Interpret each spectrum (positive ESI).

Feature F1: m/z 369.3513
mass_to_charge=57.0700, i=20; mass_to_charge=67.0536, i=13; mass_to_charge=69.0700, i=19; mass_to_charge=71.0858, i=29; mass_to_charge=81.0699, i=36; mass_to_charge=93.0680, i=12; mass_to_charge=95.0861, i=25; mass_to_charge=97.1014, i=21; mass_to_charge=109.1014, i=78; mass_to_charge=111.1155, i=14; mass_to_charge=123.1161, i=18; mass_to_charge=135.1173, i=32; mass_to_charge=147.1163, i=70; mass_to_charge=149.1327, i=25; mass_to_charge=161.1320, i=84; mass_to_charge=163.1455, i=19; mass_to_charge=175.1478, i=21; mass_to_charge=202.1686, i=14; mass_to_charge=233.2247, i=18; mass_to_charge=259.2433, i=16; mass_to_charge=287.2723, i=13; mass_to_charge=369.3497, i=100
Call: Assigned ions: 161.1320 C12H17+, 147.1163 C11H15+, 135.1173 C10H15+, 109.1014 C8H13+, 81.0699 C6H9+, 71.0858 C5H11+. Ion formula C27H45+; adduct and structure open. Likely class: Steroids and steroid derivatives. (p = 1.00). RT 5442 s.

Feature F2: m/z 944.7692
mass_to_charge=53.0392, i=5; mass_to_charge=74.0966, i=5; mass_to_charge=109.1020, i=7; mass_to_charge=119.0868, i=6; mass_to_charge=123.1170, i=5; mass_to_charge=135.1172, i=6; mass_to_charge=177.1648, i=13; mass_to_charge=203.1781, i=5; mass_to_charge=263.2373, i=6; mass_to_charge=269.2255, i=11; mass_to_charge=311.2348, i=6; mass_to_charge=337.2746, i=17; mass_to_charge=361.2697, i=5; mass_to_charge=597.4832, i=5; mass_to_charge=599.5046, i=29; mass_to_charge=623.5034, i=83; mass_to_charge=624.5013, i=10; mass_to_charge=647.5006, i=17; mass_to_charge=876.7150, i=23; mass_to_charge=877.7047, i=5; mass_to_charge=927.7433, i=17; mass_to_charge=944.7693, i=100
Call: Peaks explained: 927.7433 C61H99O6+, 647.5006 C43H67O4+, 623.5034 C41H67O4+, 337.2746 C21H37O3+, 311.2348 C22H31O+, 269.2255 C20H29+. Ion formula C61H102NO6+; adduct and structure open. Likely class: Glycerolipids. (p = 0.97). RT 5449 s.

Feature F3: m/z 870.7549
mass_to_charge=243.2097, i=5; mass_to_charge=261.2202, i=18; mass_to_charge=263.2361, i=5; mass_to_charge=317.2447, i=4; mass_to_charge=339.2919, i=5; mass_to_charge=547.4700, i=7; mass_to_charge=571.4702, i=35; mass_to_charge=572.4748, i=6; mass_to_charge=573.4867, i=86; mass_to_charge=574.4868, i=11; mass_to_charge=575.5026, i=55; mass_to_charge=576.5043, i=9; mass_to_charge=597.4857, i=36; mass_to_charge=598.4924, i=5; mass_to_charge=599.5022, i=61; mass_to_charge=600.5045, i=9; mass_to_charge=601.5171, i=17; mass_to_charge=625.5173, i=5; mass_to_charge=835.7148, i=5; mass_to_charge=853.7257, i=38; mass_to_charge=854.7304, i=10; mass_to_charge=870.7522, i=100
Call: Fragments: 853.7257 C55H97O6+, 599.5022 C39H67O4+, 575.5026 C37H67O4+, 573.4867 C37H65O4+. Lipid: TG 52:5 (C55H96O6, [M+NH4]+). RT 5457 s.

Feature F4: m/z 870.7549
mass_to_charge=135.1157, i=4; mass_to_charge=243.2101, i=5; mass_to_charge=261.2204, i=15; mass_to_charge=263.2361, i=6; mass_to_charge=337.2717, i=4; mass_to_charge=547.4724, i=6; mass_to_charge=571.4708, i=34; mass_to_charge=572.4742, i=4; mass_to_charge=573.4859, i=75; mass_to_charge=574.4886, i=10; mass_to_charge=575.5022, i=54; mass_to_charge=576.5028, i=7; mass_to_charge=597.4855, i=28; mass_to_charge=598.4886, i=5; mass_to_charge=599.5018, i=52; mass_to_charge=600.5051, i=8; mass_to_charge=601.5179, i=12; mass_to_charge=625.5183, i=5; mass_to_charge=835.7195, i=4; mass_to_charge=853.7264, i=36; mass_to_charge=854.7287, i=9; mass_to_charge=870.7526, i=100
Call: Main product ions: 575.5022 C37H67O4+, 573.4859 C37H65O4+. Level 3: TG 52:5 | C55H96O6 | [M+NH4]+. RT 5458 s.

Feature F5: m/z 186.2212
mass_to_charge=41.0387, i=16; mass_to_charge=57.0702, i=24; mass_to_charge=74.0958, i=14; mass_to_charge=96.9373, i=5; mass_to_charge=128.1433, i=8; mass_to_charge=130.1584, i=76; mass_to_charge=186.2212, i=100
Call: Peaks explained: 130.1584 C8H20N+, 128.1433 C8H18N+, 74.0958 C4H12N+, 57.0702 C4H9+, 41.0387 C3H5+. Ion formula C12H28N+; adduct and structure open. (p = 1.00). RT 5463 s.

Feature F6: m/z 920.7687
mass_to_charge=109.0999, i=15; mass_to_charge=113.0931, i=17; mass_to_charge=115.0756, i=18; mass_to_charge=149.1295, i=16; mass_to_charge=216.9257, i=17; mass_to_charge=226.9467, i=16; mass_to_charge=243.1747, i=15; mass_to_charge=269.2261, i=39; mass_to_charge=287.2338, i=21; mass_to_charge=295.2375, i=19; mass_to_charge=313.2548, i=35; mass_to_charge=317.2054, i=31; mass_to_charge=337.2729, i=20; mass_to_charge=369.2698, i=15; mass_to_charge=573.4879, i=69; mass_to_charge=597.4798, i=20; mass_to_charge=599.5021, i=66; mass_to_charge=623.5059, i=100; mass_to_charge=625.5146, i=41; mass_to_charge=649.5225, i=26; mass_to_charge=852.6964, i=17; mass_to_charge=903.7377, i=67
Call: Main product ions: 903.7377 C59H99O6+, 625.5146 C41H69O4+, 599.5021 C39H67O4+, 573.4879 C37H65O4+. [M+NH4]+ of TG 56:8, C59H98O6 (rule-based lipid annotation). Sum composition; the individual chains are not resolved. RT 5464 s.

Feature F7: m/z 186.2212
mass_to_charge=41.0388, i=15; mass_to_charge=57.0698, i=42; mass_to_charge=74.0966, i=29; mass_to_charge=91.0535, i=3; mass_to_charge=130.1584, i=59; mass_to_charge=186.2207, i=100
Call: Fragment formulas: 130.1584 C8H20N+, 74.0966 C4H12N+, 57.0698 C4H9+. Ion formula C12H28N+; adduct and structure open. Likely class: Organonitrogen compounds. (p = 1.00). RT 5465 s.

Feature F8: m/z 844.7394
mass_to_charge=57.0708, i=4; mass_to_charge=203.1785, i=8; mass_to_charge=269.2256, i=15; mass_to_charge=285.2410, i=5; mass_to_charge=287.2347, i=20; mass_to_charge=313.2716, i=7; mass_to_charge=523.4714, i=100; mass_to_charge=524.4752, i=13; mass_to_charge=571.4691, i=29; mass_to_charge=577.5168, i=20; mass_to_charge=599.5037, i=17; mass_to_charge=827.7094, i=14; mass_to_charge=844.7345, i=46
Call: Peaks explained: 577.5168 C37H69O4+, 571.4691 C37H63O4+, 523.4714 C33H63O4+. [M+NH4]+ of TG 50:4, C53H94O6 (rule-based lipid annotation). RT 5467 s.

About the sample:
Organism or sample type: Homo sapiens
Instrument: 6545 Q-TOF LC/MS
Study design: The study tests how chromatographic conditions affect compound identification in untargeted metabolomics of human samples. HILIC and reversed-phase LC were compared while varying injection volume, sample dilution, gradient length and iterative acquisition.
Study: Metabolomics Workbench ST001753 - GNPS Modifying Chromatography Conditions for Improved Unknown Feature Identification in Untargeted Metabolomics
Tags: GNPS
MassIVE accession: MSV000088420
